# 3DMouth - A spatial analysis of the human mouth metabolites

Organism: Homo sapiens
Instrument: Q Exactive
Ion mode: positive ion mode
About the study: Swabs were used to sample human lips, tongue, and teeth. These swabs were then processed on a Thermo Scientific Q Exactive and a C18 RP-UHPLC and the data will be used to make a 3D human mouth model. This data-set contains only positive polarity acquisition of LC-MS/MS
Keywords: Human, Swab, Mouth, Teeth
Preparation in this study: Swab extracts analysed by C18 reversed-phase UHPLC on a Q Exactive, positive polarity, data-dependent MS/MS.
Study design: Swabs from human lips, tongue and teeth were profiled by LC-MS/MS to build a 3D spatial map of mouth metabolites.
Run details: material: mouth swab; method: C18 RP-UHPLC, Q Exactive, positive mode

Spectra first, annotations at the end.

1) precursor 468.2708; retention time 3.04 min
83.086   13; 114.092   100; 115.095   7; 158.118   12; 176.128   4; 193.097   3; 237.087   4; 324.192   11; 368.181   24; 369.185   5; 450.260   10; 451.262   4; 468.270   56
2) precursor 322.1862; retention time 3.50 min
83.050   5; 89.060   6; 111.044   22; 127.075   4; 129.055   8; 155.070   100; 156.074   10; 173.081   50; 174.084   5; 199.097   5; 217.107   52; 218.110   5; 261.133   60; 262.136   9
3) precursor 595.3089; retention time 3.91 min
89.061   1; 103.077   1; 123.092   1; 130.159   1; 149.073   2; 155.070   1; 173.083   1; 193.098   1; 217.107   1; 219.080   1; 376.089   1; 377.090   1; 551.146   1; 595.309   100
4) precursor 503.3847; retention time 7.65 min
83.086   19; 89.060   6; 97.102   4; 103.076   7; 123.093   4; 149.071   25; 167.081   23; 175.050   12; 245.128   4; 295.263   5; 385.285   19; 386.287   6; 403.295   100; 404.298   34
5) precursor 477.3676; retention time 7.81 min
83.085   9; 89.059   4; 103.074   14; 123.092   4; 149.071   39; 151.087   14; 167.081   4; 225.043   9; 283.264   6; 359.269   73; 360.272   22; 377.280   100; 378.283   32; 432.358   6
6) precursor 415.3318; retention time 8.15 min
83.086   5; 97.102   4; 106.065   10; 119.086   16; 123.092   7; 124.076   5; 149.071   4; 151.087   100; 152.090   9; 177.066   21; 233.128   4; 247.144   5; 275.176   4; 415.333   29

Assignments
1 (468.2708): Likely formula C23H37N3O7 ([M+H]+, ion C23H38N3O7+). Likely class: Benzene and substituted derivatives. Estimated probability 0.93.
Annotated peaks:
- 83.086 = C6H11+
- 114.092 = C6H12NO+
- 158.118 = C8H16NO2+
- 176.128 = C8H18NO3+
- 324.192 = C16H26N3O4+ (C7H12O3 lost)
- 368.181 = C17H26N3O6+ (C6H12O lost)
- 450.260 = C23H36N3O6+ (H2O lost)
- 468.270 = precursor
2 (322.1862): Likely formula C14H24O7 ([M+NH4]+, ion C14H28NO7+). Estimated probability 0.93.
Ranked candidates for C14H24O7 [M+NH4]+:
- 1,4,7,10,13-pentaoxacyclononadecane-14,19-dione, O=C1CCCCC(=O)OCCOCCOCCOCCO1 0.52
- none of these 0.48
Annotated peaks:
- 83.050 = C5H7O+
- 89.060 = C4H9O2+
- 111.044 = C6H7O2+
- 127.075 = C7H11O2+ (C7H17NO5 lost)
- 129.055 = C6H9O3+ (C8H19NO4 lost)
- 173.081 = C8H13O4+ (C6H15NO3 lost)
- 217.107 = C10H17O5+ (C4H11NO2 lost)
- 261.133 = C12H21O6+ (C2H7NO lost)
3 (595.3089): Likely formula C26H52O12 ([M+K]+, ion C26H52KO12+). Likely class: Organooxygen compounds. Another ion of the same compound would help confirm this. Estimated probability 0.90.
Annotated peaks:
- 89.061 = C4H9O2+
- 103.077 = C5H11O2+
- 149.073 = C8H14K+
- 173.083 = C8H13O4+
- 193.098 = C10H18KO+
- 217.107 = C10H17O5+
- 595.309 = precursor
4 (503.3847): Composition C30H51N2O4+; not identified further.
Annotated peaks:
- 83.086 = C6H11+
- 97.102 = C7H13+
- 103.076 = C5H11O2+
- 149.071 = C8H9N2O+
- 167.081 = C8H11N2O2+
- 175.050 = C9H7N2O2+
- 245.128 = C14H17N2O2+
- 295.263 = C19H35O2+
- 385.285 = C24H37N2O2+ (C6H14O2 lost)
- 403.295 = C24H39N2O3+ (C6H12O lost)
5 (477.3676): Best ion formula, uncertain: C28H49N2O4+.
Annotated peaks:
- 83.085 = C6H11+
- 103.074 = C5H11O2+
- 149.071 = C8H9N2O+
- 151.087 = C8H11N2O+
- 167.081 = C8H11N2O2+
- 283.264 = C18H35O2+ (C10H14N2O2 lost)
- 359.269 = C22H35N2O2+ (C6H14O2 lost)
- 377.280 = C22H37N2O3+ (C6H12O lost)
6 (415.3318): Likely formula C26H42N2O2 ([M+H]+, ion C26H43N2O2+). Likely class: Benzene and substituted derivatives.
Annotated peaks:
- 83.086 = C6H11+
- 106.065 = C7H8N+
- 119.086 = C9H11+
- 123.092 = C7H11N2+
- 124.076 = C7H10NO+
- 151.087 = C8H11N2O+
- 177.066 = C9H9N2O2+
- 233.128 = C13H17N2O2+ (C13H26 lost)
- 247.144 = C14H19N2O2+ (C12H24 lost)
- 415.333 = precursor
